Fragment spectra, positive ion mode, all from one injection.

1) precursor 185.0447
167.033 <41>(C8H7O4+ loss of H2O)  139.039 <35>  129.055 <52>(C6H9O3+ loss of C2O2)  111.044 <102>(C6H7O2+ loss of C2H2O3)  97.029 <183>(C5H5O2+ loss of C3H4O3)  95.050 <999>(C6H7O+ loss of C2H2O4)  83.049 <44>(C5H7O+)  70.066 <30>
69.034 <38>  67.055 <87>(C5H7+)
Call: The ion is C8H9O5+. Confidence 0.99. tR 27 s.

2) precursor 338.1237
320.113 <999>(C16H18NO6+ loss of H2O)  290.101 <129>  289.094 <67>  234.076 <147>(C12H12NO4+)  224.117 <95>  224.093 <135>(C11H14NO4+)  204.065 <136>(C11H10NO3+)  202.933 <54>
188.072 <99>(C11H10NO2+)  175.063 <67>  147.841 <47>  121.029 <52>(C7H5O2+)  87.044 <96>(C4H7O2+)
Call: The ion is C16H20NO7+. Confidence 0.99. tR 106 s.

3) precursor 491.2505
384.389 <65>  344.181 <162>  245.829 <62>  245.129 <109>(C14H17N2O2+)  229.119 <153>(C10H17N2O4+)  227.102 <265>(C10H15N2O4+)  224.872 <89>  217.134 <151>(C13H17N2O+)
199.108 <240>(C9H15N2O3+)  183.113 <64>(C9H15N2O2+)  120.081 <204>(C8H10N+)  72.081 <60>(C4H10N+)  70.066 <999>(C4H8N+)  53.031 <66>
Call: Ion C24H35N4O7+, likely [M+H]+ of C24H34N4O7; structure open. Class: Polypeptides. Confidence 0.96. tR 130 s.
Structure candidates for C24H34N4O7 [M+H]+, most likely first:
- CC(C)C(NC(=O)C(CCC(=O)O)NC(=O)C1CCCN1C(=O)C(N)Cc1ccccc1)C(=O)O (in silico) 0.23
- something else 0.77

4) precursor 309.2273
269.082 <22>  238.175 <23>  117.091 <112>(C6H13O2+)  79.940 <23>  59.050 <999>(C3H7O+)  57.034 <79>(C3H5O+)
Call: Ion C15H33O6+, likely [M+H]+ of C15H32O6; structure open. Class: Organooxygen compounds. Confidence 1.00. tR 166 s.
Structure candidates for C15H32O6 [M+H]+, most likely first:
- PPG (5), CC(O)COC(C)COC(C)COC(C)COC(C)CO 0.28
- CC(O)COCC(C)OC(C)COCC(C)OC(C)CO 0.08
- CC(O)COC(C)COCC(C)OCC(C)OCC(C)O 0.04
- OCCCOCCCOCCCOCCCOCCCO 0.03
- something else 0.57

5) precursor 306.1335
303.338 <58>  288.158 <30>  288.123 <999>(C16H18NO4+ loss of H2O)  260.128 <49>(C15H18NO3+ loss of CH2O2)  217.843 <477>  206.081 <42>(C11H12NO3+)  200.070 <37>  188.070 <75>(C11H10NO2+)
166.086 <147>(C9H12NO2+)  146.060 <40>(C9H8NO+)  99.071 <37>  79.056 <39>  74.054 <37>
Call: The ion is C16H20NO5+. Confidence 0.96. tR 215 s.

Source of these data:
The study covers: Botrytis cinerea, Bacillus subtilis
Mass spectrometer: Q Exactive HF
Study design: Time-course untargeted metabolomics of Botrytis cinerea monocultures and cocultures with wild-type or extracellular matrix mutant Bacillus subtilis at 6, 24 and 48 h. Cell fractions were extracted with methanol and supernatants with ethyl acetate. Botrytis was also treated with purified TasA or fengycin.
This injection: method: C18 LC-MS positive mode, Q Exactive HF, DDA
Study: Botrytis-Bacillus - Interaction
Tags: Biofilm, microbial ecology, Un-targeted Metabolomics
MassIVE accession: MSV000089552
